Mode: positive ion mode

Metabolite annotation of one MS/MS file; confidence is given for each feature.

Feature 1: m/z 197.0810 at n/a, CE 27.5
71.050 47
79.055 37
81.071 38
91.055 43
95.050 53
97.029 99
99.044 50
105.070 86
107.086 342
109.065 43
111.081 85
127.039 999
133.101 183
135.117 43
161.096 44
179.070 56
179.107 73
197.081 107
C10H13O4+; most likely C10H12O4 as [M+H]+. No structure assigned.
Assigned peaks: 71.050: C4H7O+; 91.055: C7H7+; 95.050: C6H7O+; 97.029: C5H5O2+; 99.044: C5H7O2+ (loss of C5H6O2); 105.070: C8H9+ (loss of C2H4O4); 107.086: C8H11+ (loss of C2H2O4); 109.065: C7H9O+ (loss of C3H4O3); 111.081: C7H11O+ (loss of C3H2O3); 127.039: C6H7O3+ (loss of C4H6O); 179.070: C10H11O3+ (loss of H2O); 197.081: precursor

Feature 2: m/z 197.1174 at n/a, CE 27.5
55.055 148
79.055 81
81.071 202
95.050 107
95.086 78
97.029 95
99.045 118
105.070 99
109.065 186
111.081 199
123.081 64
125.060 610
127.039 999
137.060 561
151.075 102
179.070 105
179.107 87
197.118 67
Ion formula C11H17O3+; adduct and structure open.
Assigned peaks: 55.055: C4H7+; 79.055: C6H7+; 81.071: C6H9+; 95.050: C6H7O+; 95.086: C7H11+; 97.029: C5H5O2+; 99.045: C5H7O2+ (loss of C6H10O); 105.070: C8H9+ (loss of C3H8O3); 109.065: C7H9O+ (loss of C4H8O2); 111.081: C7H11O+ (loss of C4H6O2); 123.081: C8H11O+ (loss of C3H6O2); 125.060: C7H9O2+ (loss of C4H8O); 127.039: C6H7O3+ (loss of C5H10); 137.060: C8H9O2+ (loss of C3H8O); 151.075: C9H11O2+ (loss of C2H6O); 179.107: C11H15O2+ (loss of H2O); 197.118: precursor

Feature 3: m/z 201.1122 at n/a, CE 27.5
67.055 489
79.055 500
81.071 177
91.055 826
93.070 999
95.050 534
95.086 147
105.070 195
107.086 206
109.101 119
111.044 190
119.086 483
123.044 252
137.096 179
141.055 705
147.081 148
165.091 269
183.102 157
C10H17O4+; most likely C10H16O4 as [M+H]+. No structure assigned.
Assigned peaks: 67.055: C5H7+; 79.055: C6H7+; 81.071: C6H9+; 91.055: C7H7+; 93.070: C7H9+; 95.050: C6H7O+; 95.086: C7H11+; 105.070: C8H9+ (loss of C2H8O4); 107.086: C8H11+ (loss of C2H6O4); 109.101: C8H13+ (loss of C2H4O4); 111.044: C6H7O2+ (loss of C4H10O2); 119.086: C9H11+ (loss of CH6O4); 123.044: C7H7O2+ (loss of C3H10O2); 137.096: C9H13O+ (loss of CH2O2 + H2O); 141.055: C7H9O3+ (loss of C3H8O); 147.081: C10H11O+ (loss of 3 H2O); 165.091: C10H13O2+ (loss of 2 H2O); 183.102: C10H15O3+ (loss of H2O)

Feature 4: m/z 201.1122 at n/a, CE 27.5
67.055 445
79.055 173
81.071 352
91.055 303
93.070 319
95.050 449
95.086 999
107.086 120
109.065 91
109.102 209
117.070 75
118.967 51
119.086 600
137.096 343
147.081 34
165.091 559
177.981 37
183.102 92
C10H17O4+; most likely C10H16O4 as [M+H]+. No structure assigned.
Assigned peaks: 67.055: C5H7+; 79.055: C6H7+; 81.071: C6H9+; 91.055: C7H7+; 93.070: C7H9+; 95.050: C6H7O+; 95.086: C7H11+; 107.086: C8H11+ (loss of C2H6O4); 109.065: C7H9O+ (loss of C3H8O3); 109.102: C8H13+ (loss of C2H4O4); 117.070: C9H9+ (loss of CH8O4); 119.086: C9H11+ (loss of CH6O4); 137.096: C9H13O+ (loss of CH2O2 + H2O); 165.091: C10H13O2+ (loss of 2 H2O); 183.102: C10H15O3+ (loss of H2O)

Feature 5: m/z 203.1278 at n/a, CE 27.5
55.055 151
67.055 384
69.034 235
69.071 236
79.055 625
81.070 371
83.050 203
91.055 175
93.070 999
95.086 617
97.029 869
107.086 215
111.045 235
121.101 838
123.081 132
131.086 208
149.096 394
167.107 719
C10H19O4+; most likely C10H18O4 as [M+H]+. No structure assigned.
Assigned peaks: 55.055: C4H7+; 67.055: C5H7+; 69.034: C4H5O+; 69.071: C5H9+; 79.055: C6H7+; 81.070: C6H9+; 83.050: C5H7O+; 91.055: C7H7+; 93.070: C7H9+; 95.086: C7H11+; 97.029: C5H5O2+; 107.086: C8H11+ (loss of C2H8O4); 111.045: C6H7O2+ (loss of C4H12O2); 121.101: C9H13+ (loss of CH6O4); 123.081: C8H11O+ (loss of C2H8O3); 131.086: C10H11+ (loss of H8O4); 149.096: C10H13O+ (loss of 3 H2O); 167.107: C10H15O2+ (loss of 2 H2O)

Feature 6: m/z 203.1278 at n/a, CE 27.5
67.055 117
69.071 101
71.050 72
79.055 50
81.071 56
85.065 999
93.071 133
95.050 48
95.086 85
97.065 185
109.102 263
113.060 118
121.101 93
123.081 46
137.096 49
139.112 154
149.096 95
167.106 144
Ion formula C10H19O4+; adduct and structure open.
Assigned peaks: 67.055: C5H7+; 69.071: C5H9+; 71.050: C4H7O+; 79.055: C6H7+; 81.071: C6H9+; 85.065: C5H9O+; 93.071: C7H9+; 95.050: C6H7O+; 95.086: C7H11+; 97.065: C6H9O+; 109.102: C8H13+ (loss of C2H6O4); 113.060: C6H9O2+ (loss of C4H10O2); 121.101: C9H13+ (loss of CH6O4); 123.081: C8H11O+ (loss of C2H8O3); 137.096: C9H13O+ (loss of CH6O3); 139.112: C9H15O+ (loss of CH2O2 + H2O); 149.096: C10H13O+ (loss of 3 H2O); 167.106: C10H15O2+ (loss of 2 H2O)

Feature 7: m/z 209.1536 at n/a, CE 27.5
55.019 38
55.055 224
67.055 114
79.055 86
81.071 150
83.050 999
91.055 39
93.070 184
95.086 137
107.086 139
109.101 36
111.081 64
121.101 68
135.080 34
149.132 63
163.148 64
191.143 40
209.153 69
Ion formula C13H21O2+; adduct and structure open.
Assigned peaks: 55.055: C4H7+; 67.055: C5H7+; 79.055: C6H7+; 81.071: C6H9+; 83.050: C5H7O+; 93.070: C7H9+; 95.086: C7H11+; 107.086: C8H11+; 111.081: C7H11O+ (loss of C6H10O); 121.101: C9H13+ (loss of C4H8O2); 149.132: C11H17+ (loss of C2H4O2); 163.148: C12H19+ (loss of CH2O2); 191.143: C13H19O+ (loss of H2O); 209.153: precursor

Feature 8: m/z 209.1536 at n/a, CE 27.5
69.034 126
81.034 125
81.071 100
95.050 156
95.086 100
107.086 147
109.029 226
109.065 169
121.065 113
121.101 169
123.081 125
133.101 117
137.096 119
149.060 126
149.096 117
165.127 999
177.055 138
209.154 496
Ion formula C13H21O2+; adduct and structure open.
Assigned peaks: 69.034: C4H5O+; 81.034: C5H5O+; 81.071: C6H9+; 95.050: C6H7O+; 95.086: C7H11+; 107.086: C8H11+; 109.029: C6H5O2+; 109.065: C7H9O+; 121.065: C8H9O+ (loss of C5H12O); 121.101: C9H13+ (loss of C4H8O2); 123.081: C8H11O+ (loss of C5H10O); 133.101: C10H13+ (loss of C3H8O2); 137.096: C9H13O+ (loss of C4H8O); 149.096: C10H13O+ (loss of C3H8O); 165.127: C11H17O+ (loss of C2H4O); 209.154: precursor

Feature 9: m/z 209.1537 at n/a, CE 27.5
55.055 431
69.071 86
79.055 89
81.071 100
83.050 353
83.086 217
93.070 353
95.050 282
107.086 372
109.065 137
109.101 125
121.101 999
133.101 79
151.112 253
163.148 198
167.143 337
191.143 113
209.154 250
Ion formula C13H21O2+; adduct and structure open.
Assigned peaks: 55.055: C4H7+; 69.071: C5H9+; 79.055: C6H7+; 81.071: C6H9+; 83.050: C5H7O+; 83.086: C6H11+; 93.070: C7H9+; 95.050: C6H7O+; 107.086: C8H11+; 109.065: C7H9O+; 109.101: C8H13+; 121.101: C9H13+ (loss of C4H8O2); 133.101: C10H13+ (loss of C3H8O2); 151.112: C10H15O+ (loss of C3H6O); 163.148: C12H19+ (loss of CH2O2); 167.143: C11H19O+ (loss of C2H2O); 191.143: C13H19O+ (loss of H2O); 209.154: precursor

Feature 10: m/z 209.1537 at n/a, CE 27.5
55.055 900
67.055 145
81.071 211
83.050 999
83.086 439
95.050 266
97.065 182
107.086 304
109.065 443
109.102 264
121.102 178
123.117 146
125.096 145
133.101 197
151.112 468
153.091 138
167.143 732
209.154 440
Ion formula C13H21O2+; adduct and structure open.
Assigned peaks: 55.055: C4H7+; 67.055: C5H7+; 81.071: C6H9+; 83.050: C5H7O+; 83.086: C6H11+; 95.050: C6H7O+; 97.065: C6H9O+; 107.086: C8H11+; 109.065: C7H9O+; 109.102: C8H13+; 121.102: C9H13+ (loss of C4H8O2); 123.117: C9H15+ (loss of C4H6O2); 125.096: C8H13O+ (loss of C5H8O); 133.101: C10H13+ (loss of C3H8O2); 151.112: C10H15O+ (loss of C3H6O); 153.091: C9H13O2+ (loss of C4H8); 167.143: C11H19O+ (loss of C2H2O); 209.154: precursor

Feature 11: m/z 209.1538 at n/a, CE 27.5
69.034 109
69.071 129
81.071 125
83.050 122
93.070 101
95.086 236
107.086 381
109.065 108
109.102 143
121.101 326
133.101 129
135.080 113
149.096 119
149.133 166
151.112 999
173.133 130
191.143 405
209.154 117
Ion formula C13H21O2+; adduct and structure open.
Assigned peaks: 69.034: C4H5O+; 69.071: C5H9+; 81.071: C6H9+; 83.050: C5H7O+; 93.070: C7H9+; 95.086: C7H11+; 107.086: C8H11+; 109.065: C7H9O+; 109.102: C8H13+; 121.101: C9H13+ (loss of C4H8O2); 133.101: C10H13+ (loss of C3H8O2); 135.080: C9H11O+ (loss of C4H10O); 149.096: C10H13O+ (loss of C3H8O); 149.133: C11H17+ (loss of C2H4O2); 151.112: C10H15O+ (loss of C3H6O); 173.133: C13H17+ (loss of 2 H2O); 191.143: C13H19O+ (loss of H2O); 209.154: precursor

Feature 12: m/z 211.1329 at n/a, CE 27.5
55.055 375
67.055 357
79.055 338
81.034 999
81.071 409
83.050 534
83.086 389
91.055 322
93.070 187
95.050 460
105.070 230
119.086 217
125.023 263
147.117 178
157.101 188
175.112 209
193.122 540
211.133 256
Ion formula C12H19O3+; adduct and structure open.
Assigned peaks: 55.055: C4H7+; 67.055: C5H7+; 79.055: C6H7+; 81.034: C5H5O+; 81.071: C6H9+; 83.050: C5H7O+; 83.086: C6H11+; 91.055: C7H7+; 93.070: C7H9+; 95.050: C6H7O+; 105.070: C8H9+; 119.086: C9H11+ (loss of C3H8O3); 125.023: C6H5O3+ (loss of C6H14); 147.117: C11H15+ (loss of CH2O2 + H2O); 157.101: C12H13+ (loss of 3 H2O); 175.112: C12H15O+ (loss of 2 H2O); 193.122: C12H17O2+ (loss of H2O); 211.133: precursor
Structure candidates for C12H18O3 [M+H]+, most likely first: 47% 2-furan-octanoic acid, O=C(O)CCCCCCCc1ccco1; 53% other

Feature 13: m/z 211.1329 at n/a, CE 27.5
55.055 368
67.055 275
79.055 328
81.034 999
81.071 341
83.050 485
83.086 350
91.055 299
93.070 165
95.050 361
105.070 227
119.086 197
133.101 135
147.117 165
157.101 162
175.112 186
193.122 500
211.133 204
Ion formula C12H19O3+; adduct and structure open.
Assigned peaks: 55.055: C4H7+; 67.055: C5H7+; 79.055: C6H7+; 81.034: C5H5O+; 81.071: C6H9+; 83.050: C5H7O+; 83.086: C6H11+; 91.055: C7H7+; 93.070: C7H9+; 95.050: C6H7O+; 105.070: C8H9+; 119.086: C9H11+ (loss of C3H8O3); 133.101: C10H13+ (loss of C2H6O3); 147.117: C11H15+ (loss of CH2O2 + H2O); 157.101: C12H13+ (loss of 3 H2O); 175.112: C12H15O+ (loss of 2 H2O); 193.122: C12H17O2+ (loss of H2O); 211.133: precursor
Structure candidates for C12H18O3 [M+H]+, most likely first: 47% 2-furan-octanoic acid, O=C(O)CCCCCCCc1ccco1; 53% other

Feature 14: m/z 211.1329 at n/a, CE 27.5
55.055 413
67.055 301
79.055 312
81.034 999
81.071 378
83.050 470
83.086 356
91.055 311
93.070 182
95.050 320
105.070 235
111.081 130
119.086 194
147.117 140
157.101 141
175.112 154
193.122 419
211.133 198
Ion formula C12H19O3+; adduct and structure open.
Assigned peaks: 55.055: C4H7+; 67.055: C5H7+; 79.055: C6H7+; 81.034: C5H5O+; 81.071: C6H9+; 83.050: C5H7O+; 83.086: C6H11+; 91.055: C7H7+; 93.070: C7H9+; 95.050: C6H7O+; 105.070: C8H9+; 111.081: C7H11O+; 119.086: C9H11+ (loss of C3H8O3); 147.117: C11H15+ (loss of CH2O2 + H2O); 157.101: C12H13+ (loss of 3 H2O); 175.112: C12H15O+ (loss of 2 H2O); 193.122: C12H17O2+ (loss of H2O); 211.133: precursor
Structure candidates for C12H18O3 [M+H]+, most likely first: 47% 2-furan-octanoic acid, O=C(O)CCCCCCCc1ccco1; 53% other

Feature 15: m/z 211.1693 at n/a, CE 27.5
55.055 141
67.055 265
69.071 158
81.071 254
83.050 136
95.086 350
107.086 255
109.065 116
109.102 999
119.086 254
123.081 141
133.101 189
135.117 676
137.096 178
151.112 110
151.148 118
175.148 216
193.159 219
Ion formula C13H23O2+; adduct and structure open.
Assigned peaks: 55.055: C4H7+; 67.055: C5H7+; 69.071: C5H9+; 81.071: C6H9+; 83.050: C5H7O+; 95.086: C7H11+; 107.086: C8H11+; 109.065: C7H9O+; 109.102: C8H13+; 123.081: C8H11O+ (loss of C5H12O); 133.101: C10H13+ (loss of C3H10O2); 135.117: C10H15+ (loss of C3H8O2); 137.096: C9H13O+ (loss of C4H10O); 151.112: C10H15O+ (loss of C3H8O); 151.148: C11H19+ (loss of C2H4O2); 175.148: C13H19+ (loss of 2 H2O); 193.159: C13H21O+ (loss of H2O)

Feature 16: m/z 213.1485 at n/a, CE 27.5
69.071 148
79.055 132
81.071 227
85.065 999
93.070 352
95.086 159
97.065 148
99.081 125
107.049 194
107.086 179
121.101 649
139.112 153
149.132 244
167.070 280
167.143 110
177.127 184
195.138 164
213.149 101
Ion formula C12H21O3+; adduct and structure open.
Assigned peaks: 69.071: C5H9+; 79.055: C6H7+; 81.071: C6H9+; 85.065: C5H9O+; 93.070: C7H9+; 95.086: C7H11+; 97.065: C6H9O+; 99.081: C6H11O+; 107.049: C7H7O+; 107.086: C8H11+; 121.101: C9H13+ (loss of C3H8O3); 139.112: C9H15O+ (loss of C3H6O2); 149.132: C11H17+ (loss of CH2O2 + H2O); 167.143: C11H19O+ (loss of CH2O2); 177.127: C12H17O+ (loss of 2 H2O); 195.138: C12H19O2+ (loss of H2O); 213.149: precursor

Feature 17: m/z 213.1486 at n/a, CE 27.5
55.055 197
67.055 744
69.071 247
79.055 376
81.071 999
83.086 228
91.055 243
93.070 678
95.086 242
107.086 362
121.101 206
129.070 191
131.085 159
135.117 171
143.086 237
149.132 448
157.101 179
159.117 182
Ion formula C12H21O3+; adduct and structure open.
Assigned peaks: 55.055: C4H7+; 67.055: C5H7+; 69.071: C5H9+; 79.055: C6H7+; 81.071: C6H9+; 83.086: C6H11+; 91.055: C7H7+; 93.070: C7H9+; 95.086: C7H11+; 107.086: C8H11+; 121.101: C9H13+ (loss of C3H8O3); 129.070: C10H9+ (loss of C2H12O3); 131.085: C10H11+ (loss of C2H10O3); 135.117: C10H15+ (loss of C2H6O3); 143.086: C11H11+ (loss of CH10O3); 149.132: C11H17+ (loss of CH2O2 + H2O); 159.117: C12H15+ (loss of 3 H2O)
Structure candidates for C12H22O4 [M+H-H2O]+, most likely first: 13% Dodecanedioic acid, O=C(O)CCCCCCCCCCC(=O)O; 87% other

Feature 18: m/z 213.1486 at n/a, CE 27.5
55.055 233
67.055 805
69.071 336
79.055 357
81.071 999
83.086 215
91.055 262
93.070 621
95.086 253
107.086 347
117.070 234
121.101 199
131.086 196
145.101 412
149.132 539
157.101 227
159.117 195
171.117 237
Ion formula C12H21O3+; adduct and structure open.
Assigned peaks: 55.055: C4H7+; 67.055: C5H7+; 69.071: C5H9+; 79.055: C6H7+; 81.071: C6H9+; 83.086: C6H11+; 91.055: C7H7+; 93.070: C7H9+; 95.086: C7H11+; 107.086: C8H11+; 117.070: C9H9+ (loss of C3H12O3); 121.101: C9H13+ (loss of C3H8O3); 131.086: C10H11+ (loss of C2H10O3); 145.101: C11H13+ (loss of CH8O3); 149.132: C11H17+ (loss of CH2O2 + H2O); 159.117: C12H15+ (loss of 3 H2O)
Structure candidates for C12H22O4 [M+H-H2O]+, most likely first: 13% Dodecanedioic acid, O=C(O)CCCCCCCCCCC(=O)O; 87% other

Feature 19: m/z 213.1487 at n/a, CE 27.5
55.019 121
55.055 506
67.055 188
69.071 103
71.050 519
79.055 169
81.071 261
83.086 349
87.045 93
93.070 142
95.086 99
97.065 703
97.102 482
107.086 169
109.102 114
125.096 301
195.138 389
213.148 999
Ion formula C12H21O3+; adduct and structure open.
Assigned peaks: 55.019: C3H3O+; 55.055: C4H7+; 67.055: C5H7+; 69.071: C5H9+; 71.050: C4H7O+; 79.055: C6H7+; 81.071: C6H9+; 83.086: C6H11+; 87.045: C4H7O2+; 93.070: C7H9+; 95.086: C7H11+; 97.065: C6H9O+; 97.102: C7H13+; 107.086: C8H11+; 109.102: C8H13+; 125.096: C8H13O+ (loss of C4H8O2); 195.138: C12H19O2+ (loss of H2O); 213.148: precursor

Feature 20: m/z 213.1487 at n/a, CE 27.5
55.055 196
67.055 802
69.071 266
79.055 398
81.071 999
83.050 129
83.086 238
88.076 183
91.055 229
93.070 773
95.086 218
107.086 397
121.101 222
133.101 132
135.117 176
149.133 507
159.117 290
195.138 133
Ion formula C12H21O3+; adduct and structure open.
Assigned peaks: 55.055: C4H7+; 67.055: C5H7+; 69.071: C5H9+; 79.055: C6H7+; 81.071: C6H9+; 83.050: C5H7O+; 83.086: C6H11+; 91.055: C7H7+; 93.070: C7H9+; 95.086: C7H11+; 107.086: C8H11+; 121.101: C9H13+ (loss of C3H8O3); 133.101: C10H13+ (loss of C2H8O3); 135.117: C10H15+ (loss of C2H6O3); 149.133: C11H17+ (loss of CH2O2 + H2O); 159.117: C12H15+ (loss of 3 H2O); 195.138: C12H19O2+ (loss of H2O)
Structure candidates for C12H22O4 [M+H-H2O]+, most likely first: 13% Dodecanedioic acid, O=C(O)CCCCCCCCCCC(=O)O; 87% other

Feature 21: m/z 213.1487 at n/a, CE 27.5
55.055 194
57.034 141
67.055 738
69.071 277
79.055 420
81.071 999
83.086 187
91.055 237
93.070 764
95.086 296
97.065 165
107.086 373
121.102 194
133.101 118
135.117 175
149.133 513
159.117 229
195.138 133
Ion formula C12H21O3+; adduct and structure open.
Assigned peaks: 55.055: C4H7+; 57.034: C3H5O+; 67.055: C5H7+; 69.071: C5H9+; 79.055: C6H7+; 81.071: C6H9+; 83.086: C6H11+; 91.055: C7H7+; 93.070: C7H9+; 95.086: C7H11+; 97.065: C6H9O+; 107.086: C8H11+; 121.102: C9H13+ (loss of C3H8O3); 133.101: C10H13+ (loss of C2H8O3); 135.117: C10H15+ (loss of C2H6O3); 149.133: C11H17+ (loss of CH2O2 + H2O); 159.117: C12H15+ (loss of 3 H2O); 195.138: C12H19O2+ (loss of H2O)
Structure candidates for C12H22O4 [M+H-H2O]+, most likely first: 13% Dodecanedioic acid, O=C(O)CCCCCCCCCCC(=O)O; 87% other

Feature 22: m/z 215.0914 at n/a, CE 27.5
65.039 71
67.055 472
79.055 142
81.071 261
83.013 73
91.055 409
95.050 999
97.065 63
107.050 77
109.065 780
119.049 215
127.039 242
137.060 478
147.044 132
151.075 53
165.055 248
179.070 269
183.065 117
C10H15O5+; most likely C10H14O5 as [M+H]+. No structure assigned.
Assigned peaks: 65.039: C5H5+; 67.055: C5H7+; 79.055: C6H7+; 81.071: C6H9+; 83.013: C4H3O2+; 91.055: C7H7+; 95.050: C6H7O+; 97.065: C6H9O+; 107.050: C7H7O+; 109.065: C7H9O+; 119.049: C8H7O+ (loss of C2H8O4); 127.039: C6H7O3+ (loss of C4H8O2); 137.060: C8H9O2+ (loss of C2H6O3); 147.044: C9H7O2+ (loss of CH8O3); 151.075: C9H11O2+ (loss of CH2O2 + H2O); 165.055: C9H9O3+ (loss of CH6O2); 179.070: C10H11O3+ (loss of 2 H2O); 183.065: C9H11O4+ (loss of CH4O)
Structure candidates for C10H14O5 [M+H]+, most likely first: 12% COC(=O)C1=COC(O)C2CC(O)CC12; 5% C=CC1C(O)OC=C(C(=O)OC)C1CO (in silico); 83% other

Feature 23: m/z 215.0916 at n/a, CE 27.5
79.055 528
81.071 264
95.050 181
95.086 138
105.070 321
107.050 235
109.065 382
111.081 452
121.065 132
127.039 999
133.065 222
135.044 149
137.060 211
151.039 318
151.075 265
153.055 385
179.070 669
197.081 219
C10H15O5+; most likely C10H14O5 as [M+H]+. No structure assigned.
Assigned peaks: 79.055: C6H7+; 81.071: C6H9+; 95.050: C6H7O+; 95.086: C7H11+; 105.070: C8H9+; 107.050: C7H7O+; 109.065: C7H9O+; 111.081: C7H11O+; 121.065: C8H9O+ (loss of C2H6O4); 127.039: C6H7O3+ (loss of C4H8O2); 133.065: C9H9O+ (loss of CH6O4); 135.044: C8H7O2+ (loss of C2H8O3); 137.060: C8H9O2+ (loss of C2H6O3); 151.039: C8H7O3+ (loss of C2H8O2); 151.075: C9H11O2+ (loss of CH2O2 + H2O); 153.055: C8H9O3+ (loss of C2H6O2); 179.070: C10H11O3+ (loss of 2 H2O); 197.081: C10H13O4+ (loss of H2O)

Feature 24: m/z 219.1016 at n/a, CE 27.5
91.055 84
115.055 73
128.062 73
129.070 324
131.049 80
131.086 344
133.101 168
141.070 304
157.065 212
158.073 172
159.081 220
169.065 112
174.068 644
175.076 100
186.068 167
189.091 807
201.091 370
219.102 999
Ion formula C13H15O3+; adduct and structure open.
Assigned peaks: 91.055: C7H7+; 115.055: C9H7+; 129.070: C10H9+ (loss of C3H6O3); 131.049: C9H7O+ (loss of C4H8O2); 131.086: C10H11+ (loss of C3H4O3); 133.101: C10H13+ (loss of C3H2O3); 141.070: C11H9+ (loss of C2H6O3); 157.065: C11H9O+ (loss of C2H6O2); 158.073: C11H10O+•; 159.081: C11H11O+ (loss of C2H4O2); 169.065: C12H9O+ (loss of CH6O2); 174.068: C11H10O2+•; 175.076: C11H11O2+ (loss of C2H4O); 186.068: C12H10O2+•; 189.091: C12H13O2+ (loss of CH2O); 201.091: C13H13O2+ (loss of H2O); 219.102: precursor

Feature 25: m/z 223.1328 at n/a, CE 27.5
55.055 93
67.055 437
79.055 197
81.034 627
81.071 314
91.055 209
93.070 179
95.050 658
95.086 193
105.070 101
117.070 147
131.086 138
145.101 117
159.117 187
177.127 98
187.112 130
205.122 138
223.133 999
Ion formula C13H19O3+; adduct and structure open.
Assigned peaks: 55.055: C4H7+; 67.055: C5H7+; 79.055: C6H7+; 81.034: C5H5O+; 81.071: C6H9+; 91.055: C7H7+; 93.070: C7H9+; 95.050: C6H7O+; 95.086: C7H11+; 105.070: C8H9+; 117.070: C9H9+; 131.086: C10H11+ (loss of C3H8O3); 145.101: C11H13+ (loss of C2H6O3); 159.117: C12H15+ (loss of CH2O2 + H2O); 177.127: C12H17O+ (loss of CH2O2); 187.112: C13H15O+ (loss of 2 H2O); 205.122: C13H17O2+ (loss of H2O); 223.133: precursor

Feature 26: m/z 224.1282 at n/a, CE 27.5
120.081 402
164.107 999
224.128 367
Ion formula C12H18NO3+; adduct and structure open.
Assigned peaks: 120.081: C8H10N+; 164.107: C10H14NO+ (loss of C2H4O2); 224.128: precursor

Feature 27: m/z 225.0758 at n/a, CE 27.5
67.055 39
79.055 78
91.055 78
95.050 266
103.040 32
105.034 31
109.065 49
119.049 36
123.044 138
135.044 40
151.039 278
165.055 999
Ion formula C11H13O5+; adduct and structure open.
Assigned peaks: 79.055: C6H7+; 91.055: C7H7+; 95.050: C6H7O+; 109.065: C7H9O+; 123.044: C7H7O2+; 135.044: C8H7O2+ (loss of C3H6O3); 151.039: C8H7O3+ (loss of C3H6O2); 165.055: C9H9O3+ (loss of C2H4O2)

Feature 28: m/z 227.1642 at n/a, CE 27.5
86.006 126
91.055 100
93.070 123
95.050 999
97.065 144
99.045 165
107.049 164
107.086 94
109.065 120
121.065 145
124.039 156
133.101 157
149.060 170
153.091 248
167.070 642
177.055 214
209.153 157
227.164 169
C13H23O3+; most likely C13H22O3 as [M+H]+. No structure assigned.
Assigned peaks: 91.055: C7H7+; 93.070: C7H9+; 95.050: C6H7O+; 97.065: C6H9O+; 99.045: C5H7O2+; 107.049: C7H7O+; 107.086: C8H11+; 109.065: C7H9O+; 121.065: C8H9O+; 133.101: C10H13+ (loss of C3H10O3); 153.091: C9H13O2+ (loss of C4H10O); 209.153: C13H21O2+ (loss of H2O); 227.164: precursor

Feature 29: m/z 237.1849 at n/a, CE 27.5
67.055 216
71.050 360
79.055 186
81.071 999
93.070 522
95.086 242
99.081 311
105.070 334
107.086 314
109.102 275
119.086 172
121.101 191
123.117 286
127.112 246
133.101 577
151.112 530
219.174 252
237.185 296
Ion formula C15H25O2+; adduct and structure open.
Assigned peaks: 67.055: C5H7+; 71.050: C4H7O+; 79.055: C6H7+; 81.071: C6H9+; 93.070: C7H9+; 95.086: C7H11+; 99.081: C6H11O+; 105.070: C8H9+; 107.086: C8H11+; 109.102: C8H13+; 119.086: C9H11+; 121.101: C9H13+; 123.117: C9H15+; 127.112: C8H15O+; 133.101: C10H13+; 151.112: C10H15O+ (loss of C5H10O); 219.174: C15H23O+ (loss of H2O); 237.185: precursor
